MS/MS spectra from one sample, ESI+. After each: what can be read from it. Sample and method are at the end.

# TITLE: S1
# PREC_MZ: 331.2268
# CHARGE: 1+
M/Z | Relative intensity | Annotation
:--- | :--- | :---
105.0699 | 999 | C8H9+
91.0543 | 774 | C7H7+
331.2272 | 757 | precursor
119.0856 | 625 | C9H11+
93.0699 | 593 | C7H9+
79.0544 | 554 | C6H7+
133.1012 | 511 | C10H13+
81.0700 | 490 | C6H9+
131.0855 | 483 | C10H11+
95.0855 | 445 | C7H11+
145.1012 | 390 | C11H13+
215.1795 | 384 | 
117.0699 | 361 | C9H9+
107.0855 | 342 | C8H11+
159.1169 | 325 | C12H15+
129.0547 | 286 | C6H9O3+
173.1325 | 284 | C13H17+
121.1012 | 273 | C9H13+
147.1168 | 272 | C11H15+
155.0704 | 272 | 
239.1795 | 260 | C18H23+ (loss of C3H8O3)
109.1012 | 219 | C8H13+
$$$$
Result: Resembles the [M+H]+ spectrum of *OCC1CO1 with * = one 20:4 acyl chain (m/z 361.2737); the precursor differs by -C2H6. (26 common, 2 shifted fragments) Likely C21H30O3, observed as [M+H]+. Treat the relationship as a lead only. Retention 9.7 min.

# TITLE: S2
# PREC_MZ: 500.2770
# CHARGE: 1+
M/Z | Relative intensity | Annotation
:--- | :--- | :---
359.2584 | 999 | C23H35O3+
91.0543 | 290 | C7H7+
93.0700 | 265 | C7H9+
95.0856 | 227 | C7H11+
79.0545 | 227 | C6H7+
119.0856 | 223 | C9H11+
81.0701 | 213 | C6H9+
131.0856 | 204 | C10H11+
105.0699 | 187 | C8H9+
107.0856 | 165 | C8H11+
117.0699 | 153 | C9H9+
129.0548 | 150 | C6H9O3+
145.1013 | 148 | C11H13+
133.1012 | 128 | C10H13+
121.1012 | 119 | C9H13+
159.1170 | 108 | C12H15+
201.1639 | 98 | C15H21+
109.1013 | 88 | C8H13+
97.0648 | 77 | C6H9O+
129.0695 | 75 | C10H9+
135.1169 | 72 | C10H15+
147.1167 | 69 | C11H15+
$$$$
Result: Fragments are those of a lysophosphatidylethanolamine. Mass fits LPE 20:5, C25H42NO7P, as [M+H]+. Retention 9.7 min.

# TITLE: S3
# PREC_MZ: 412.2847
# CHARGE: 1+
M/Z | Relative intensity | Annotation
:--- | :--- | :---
112.0757 | 999 | C6H10NO+
96.0808 | 537 | C6H10N+
394.2758 | 527 | 
119.0856 | 412 | C9H11+
93.0699 | 402 | C7H9+
204.1018 | 333 | C12H14NO2+
269.1900 | 299 | C19H25O+
95.0855 | 296 | C7H11+
107.0855 | 265 | C8H11+
81.0701 | 260 | C6H9+
147.1168 | 256 | C11H15+
133.1013 | 242 | C10H13+
145.1011 | 235 | C11H13+
412.2822 | 233 | precursor
121.1012 | 222 | C9H13+
377.2717 | 219 | C26H35NO+•
91.0543 | 219 | C7H7+
105.0700 | 218 | C8H9+
188.1071 | 214 | C12H14NO+
124.0758 | 214 | C7H10NO+
157.1011 | 210 | C12H13+
95.0493 | 210 | C6H7O+
$$$$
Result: Composition C26H38NO3+; not identified further. Retention 9.7 min.

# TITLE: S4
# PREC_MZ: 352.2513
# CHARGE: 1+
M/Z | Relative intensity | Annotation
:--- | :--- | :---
334.2414 | 999 | C17H36NO3S+ (loss of H2O)
124.0064 | 712 | C2H6NO3S+
352.2535 | 348 | precursor
95.0856 | 181 | C7H11+
81.0701 | 161 | C6H9+
109.1013 | 150 | C8H13+
252.2689 | 142 | C17H34N+ (loss of H4O4S)
105.9958 | 101 | C2H4NO2S+
83.0857 | 77 | C6H11+
97.1013 | 73 | C7H13+
260.2094 | 71 | 
123.1169 | 66 | C9H15+
317.2103 | 52 | 
242.1989 | 46 | 
119.0856 | 45 | C9H11+
162.1361 | 42 | 
121.1013 | 41 | C9H13+
93.0700 | 41 | C7H9+
133.1012 | 40 | 
107.0857 | 37 | 
161.1327 | 35 | 
91.0543 | 34 | 
$$$$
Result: Ion C17H38NO4S+, likely [M+H]+ of C17H37NO4S; structure open. Retention 9.8 min.
Ranked candidates for C17H37NO4S [M+H]+: Capnine, CC(C)CCCCCCCCCCCC(O)C(N)CS(=O)(=O)O 0.30 | CCCCCCCCCCCCCCC(O)C(N)CS(=O)(=O)O (in silico) 0.08 | other 0.62

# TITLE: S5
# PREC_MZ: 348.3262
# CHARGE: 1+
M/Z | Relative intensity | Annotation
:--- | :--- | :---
348.3281 | 999 | precursor
91.0543 | 378 | C7H7+
211.2057 | 119 | C14H27O+
256.2636 | 102 | C16H34NO+ (loss of C7H8)
240.2687 | 91 | C16H34N+
136.1122 | 63 | C9H14N+
312.3260 | 39 | 
95.0856 | 32 | C7H11+
83.0857 | 28 | C6H11+
97.1013 | 26 | C7H13+
81.0701 | 21 | C6H9+
155.1431 | 16 | C10H19O+
331.1904 | 16 | 
313.1794 | 16 | 
109.1013 | 15 | C8H13+
111.1169 | 12 | 
267.1750 | 10 | 
285.1860 | 10 | 
85.1012 | 10 | 
85.0649 | 10 | 
184.2061 | 9 | 
84.0808 | 9 | 
$$$$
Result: Composition C23H42NO+; not identified further. Likely class: Benzene and substituted derivatives. Retention 9.8 min.
Ranked candidates for C23H42NO [M]+: CCCCCCCCCCCCCC(O)[N+](C)(C)Cc1ccccc1 (in silico) 0.05 | benzyl-(1-hydroxytetradecan-2-yl)-dimethylazanium, CCCCCCCCCCCCC(CO)[N+](C)(C)Cc1ccccc1 0.03 | CCCCCCCCCCC(O)CCC[N+](C)(C)Cc1ccccc1 (in silico) 0.03 | CCCCCCCCCCCCC(O)C[N+](C)(C)Cc1ccccc1 (in silico) 0.03 | other 0.86

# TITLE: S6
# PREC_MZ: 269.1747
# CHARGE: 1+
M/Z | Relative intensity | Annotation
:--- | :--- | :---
195.1380 | 999 | C12H19O2+ (loss of C3H6O2)
109.1013 | 235 | C8H13+
149.1326 | 158 | C11H17+
139.0754 | 127 | C8H11O2+
135.0805 | 126 | C9H11O+
151.1483 | 117 | C11H19+
95.0856 | 117 | C7H11+
269.1761 | 116 | precursor
137.0963 | 103 | C9H13O+
191.1431 | 99 | C13H19O+ (loss of C2H6O3)
107.0856 | 97 | C8H11+
167.1431 | 85 | C11H19O+
193.1588 | 80 | C13H21O+ (loss of C2H4O3)
237.1488 | 78 | C14H21O3+ (loss of CH4O)
121.1012 | 60 | C9H13+
125.0962 | 60 | C8H13O+
175.1483 | 59 | C13H19+ (loss of C2H6O4)
81.0701 | 58 | C6H9+
135.1167 | 56 | C10H15+
123.1168 | 55 | C9H15+
119.0856 | 51 | C9H11+
111.0805 | 50 | C7H11O+
$$$$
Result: Ion C15H25O4+, likely [M+H]+ of C15H24O4; structure open. Retention 9.8 min.

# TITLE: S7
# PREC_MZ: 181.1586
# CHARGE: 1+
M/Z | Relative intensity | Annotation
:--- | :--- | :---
181.1588 | 999 | precursor
125.0962 | 792 | C8H13O+ (loss of C4H8)
97.0649 | 154 | C6H9O+ (loss of C6H12)
111.0806 | 126 | C7H11O+ (loss of C5H10)
121.1013 | 89 | C9H13+ (loss of C3H8O)
107.0856 | 85 | C8H11+ (loss of C4H10O)
125.0600 | 61 | 
163.1119 | 58 | 
83.0493 | 48 | C5H7O+ (loss of C7H14)
139.1119 | 47 | C9H15O+ (loss of C3H6)
93.0700 | 45 | C7H9+ (loss of C5H12O)
135.1169 | 41 | C10H15+ (loss of C2H6O)
95.0856 | 39 | C7H11+ (loss of C5H10O)
123.1169 | 37 | C9H15+ (loss of C3H6O)
109.1013 | 34 | C8H13+ (loss of C4H8O)
81.0701 | 31 | 
163.1482 | 29 | 
116.9720 | 27 | 
83.0857 | 26 | 
79.0545 | 21 | 
123.0806 | 20 | 
121.0651 | 18 | 
$$$$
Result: Composition C12H21O+; not identified further. May be an in-source fragment. Retention 9.8 min.

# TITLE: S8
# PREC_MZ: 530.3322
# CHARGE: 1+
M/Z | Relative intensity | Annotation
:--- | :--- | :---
259.2059 | 999 | C18H27O+
161.1326 | 961 | C12H17+
241.1954 | 944 | C18H25+
175.1483 | 678 | C13H19+
119.0856 | 618 | C9H11+
147.1169 | 579 | C11H15+
133.1013 | 549 | C10H13+
105.0700 | 544 | C8H9+
171.1169 | 439 | C13H15+
159.1171 | 428 | C12H15+
121.1013 | 427 | C9H13+
95.0856 | 419 | C7H11+
81.0701 | 399 | C6H9+
135.1169 | 370 | C10H15+
173.1326 | 369 | C13H17+
93.0700 | 368 | C7H9+
91.0543 | 348 | C7H7+
185.1326 | 315 | C14H17+
145.1014 | 314 | C11H13+
131.0856 | 306 | C10H11+
109.1013 | 281 | C8H13+
107.0857 | 278 | C8H11+
$$$$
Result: Ion C27H48NO9+, likely [M+NH4]+ of C27H44O9; structure open. Retention 9.9 min.

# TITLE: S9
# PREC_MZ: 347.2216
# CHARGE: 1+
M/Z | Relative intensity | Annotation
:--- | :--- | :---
347.2231 | 999 | precursor
91.0543 | 655 | C7H7+
159.1170 | 633 | C12H15+
213.1640 | 600 | C16H21+
255.1759 | 580 | 
145.1013 | 509 | C11H13+
81.0701 | 460 | C6H9+
329.2132 | 453 | 
171.1169 | 442 | C13H15+
105.0699 | 417 | C8H9+
131.0856 | 409 | C10H11+
157.1013 | 400 | C12H13+
107.0856 | 390 | C8H11+
119.0856 | 362 | C9H11+
95.0856 | 350 | C7H11+
237.1641 | 350 | C18H21+
133.1012 | 350 | C10H13+
173.1324 | 345 | C13H17+
185.1325 | 341 | C14H17+
227.1791 | 329 | C17H23+
93.0700 | 302 | C7H9+
121.1012 | 299 | C9H13+
$$$$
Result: Composition C21H31O4+; not identified further. Retention 9.9 min.

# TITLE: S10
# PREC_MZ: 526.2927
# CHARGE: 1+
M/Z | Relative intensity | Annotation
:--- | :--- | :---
385.2741 | 999 | C25H37O3+
93.0700 | 196 | C7H9+
91.0543 | 189 | C7H7+
79.0545 | 166 | C6H7+
81.0701 | 138 | C6H9+
105.0700 | 124 | C8H9+
119.0857 | 123 | C9H11+
95.0856 | 114 | C7H11+
131.0856 | 107 | C10H11+
107.0856 | 106 | C8H11+
133.1013 | 84 | C10H13+
145.1013 | 73 | C11H13+
117.0700 | 69 | C9H9+
121.1013 | 61 | C9H13+
109.1013 | 51 | C8H13+
147.1171 | 44 | C11H15+
129.0699 | 40 | C10H9+
159.1169 | 39 | 
95.0493 | 39 | 
157.1015 | 38 | 
143.0862 | 38 | 
184.0736 | 32 | 
$$$$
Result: lysophosphatidylethanolamine; LPE 22:6; C27H44NO7P; [M+H]+. Retention 9.9 min.

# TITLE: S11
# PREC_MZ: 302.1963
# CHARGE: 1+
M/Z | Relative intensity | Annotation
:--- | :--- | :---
253.1436 | 999 | C14H21O4+ (loss of CH7NO)
225.1487 | 593 | C13H21O3+ (loss of C2H7NO2)
267.1592 | 570 | C15H23O4+ (loss of H2O + NH3)
167.1068 | 550 | C10H15O2+
211.1329 | 488 | C12H19O3+ (loss of C3H9NO2)
169.0860 | 434 | C9H13O3+
197.1536 | 242 | C12H21O2+
179.1431 | 234 | C12H19O+
207.1381 | 209 | C13H19O2+ (loss of C2H9NO3)
151.0755 | 157 | C9H11O2+
111.0805 | 147 | C7H11O+
141.0910 | 131 | C8H13O2+
285.1697 | 110 | C15H25O5+ (loss of NH3)
139.0754 | 110 | C8H11O2+
165.1274 | 73 | C11H17O+
109.0648 | 65 | C7H9O+
97.0648 | 58 | C6H9O+
163.1481 | 56 | C12H19+
123.0804 | 50 | C8H11O+
95.0855 | 45 | C7H11+
137.1324 | 43 | C10H17+
183.1016 | 42 | C10H15O3+
$$$$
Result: Composition C15H28NO5+; not identified further. Retention 10.0 min.

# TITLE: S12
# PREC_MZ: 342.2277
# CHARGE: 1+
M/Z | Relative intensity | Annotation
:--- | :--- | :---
279.1956 | 999 | C17H27O3+ (loss of CH5NO2)
275.1643 | 929 | C17H23O3+ (loss of CH9NO2)
293.1748 | 512 | C17H25O4+ (loss of CH7NO)
229.1589 | 500 | C16H21O+
325.2013 | 410 | C18H29O5+ (loss of NH3)
149.0962 | 376 | C10H13O+
247.1694 | 340 | C16H23O2+ (loss of C2H9NO3)
311.1855 | 278 | C17H27O5+ (loss of CH5N)
257.1537 | 233 | C17H21O2+ (loss of CH11NO3)
191.1067 | 212 | 
201.1638 | 174 | C15H21+
186.2217 | 110 | C12H28N+
219.1017 | 110 | 
215.1432 | 100 | C15H19O+
165.0911 | 93 | C10H13O2+
107.0856 | 86 | C8H11+
233.1172 | 73 | 
223.1327 | 71 | C13H19O3+
231.1744 | 65 | C16H23O+
187.1483 | 54 | C14H19+
161.1325 | 52 | C12H17+
213.1635 | 52 | C16H21+
$$$$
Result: Ion C18H32NO5+, likely [M+NH4]+ of C18H28O5; structure open. Retention 10.0 min.

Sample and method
Source given for the study: environmental samples
Instrument: Q Exactive
Material: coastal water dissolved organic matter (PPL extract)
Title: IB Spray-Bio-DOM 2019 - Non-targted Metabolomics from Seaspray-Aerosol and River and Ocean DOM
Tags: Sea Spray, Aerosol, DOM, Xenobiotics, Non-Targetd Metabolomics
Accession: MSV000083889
